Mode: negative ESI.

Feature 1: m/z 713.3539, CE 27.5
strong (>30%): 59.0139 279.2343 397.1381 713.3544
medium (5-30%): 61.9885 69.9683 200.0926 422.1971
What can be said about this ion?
Unknown.

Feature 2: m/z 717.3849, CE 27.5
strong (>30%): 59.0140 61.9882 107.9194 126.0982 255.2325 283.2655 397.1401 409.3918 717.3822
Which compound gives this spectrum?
Unknown.

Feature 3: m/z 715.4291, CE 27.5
strong (>30%): 255.2335 [C16H31O2-] 715.4294 [precursor]
medium (5-30%): 59.0139 [C2H3O2-] 71.0139 [C3H3O2-] 75.0088 [C2H3O3-] 85.0295 [C4H5O2-] 99.0090 [C4H3O3-] 113.0246 [C5H5O3-] 209.1187 [C12H17O3-]
weak (<5%): 72.9930 [C2HO3-] 87.0088 [C3H3O3-] 95.0142 [C5H3O2-]
What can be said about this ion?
C37H63O13-; most likely C37H64O13 as [M-H]-. No structure assigned.

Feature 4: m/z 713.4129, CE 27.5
strong (>30%): 255.2334 [C16H31O2-] 713.4140 [precursor]
medium (5-30%): 59.0140 [C2H3O2-] 71.0140 [C3H3O2-] 75.0089 [C2H3O3-] 85.0297 [C4H5O2-] 99.0090 [C4H3O3-] 113.0248 [C5H5O3-] 207.1028 [C12H15O3-] 225.1141 [C12H17O4-] 669.4255 [C36H61O11- (loss of CO2)]
weak (<5%): 87.0088 [C3H3O3-] 181.1235 [C11H17O2-] 649.2714
What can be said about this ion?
C37H61O13-; most likely C37H62O13 as [M-H]-. No structure assigned.

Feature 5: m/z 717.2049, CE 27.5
strong (>30%): 117.0347 [C8H5O-] 145.0297 [C9H5O2-]
medium (5-30%): 119.0503 [C8H7O-] 163.0402 [C9H7O3-] 675.1943 [C32H35O16- (loss of C2H2O)] 717.2039 [precursor]
Which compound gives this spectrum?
C34H37O17-; most likely C34H38O17 as [M-H]-. No structure assigned.
Chance of each structure for C34H38O17 [M-H]-: CC(=O)OCC1OC(OC2(CO)OC(COC(=O)C=Cc3ccc(O)cc3)C(O)C2OC(=O)C=Cc2ccc(O)cc2)C(OC(C)=O)C(O)C1O (in silico) (0.12) | CC(=O)OCC1(OC2OC(CO)C(O)C(O)C2OC(C)=O)OC(COC(=O)C=Cc2ccc(O)cc2)C(O)C1OC(=O)C=Cc1ccc(O)cc1 (0.08) | not listed (0.80)

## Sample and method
Study organism: Cercis glabra
Instrument: Q Exactive
Dataset: Reference metabolome of Cercis glabra, several tissues, redundant spectra removed
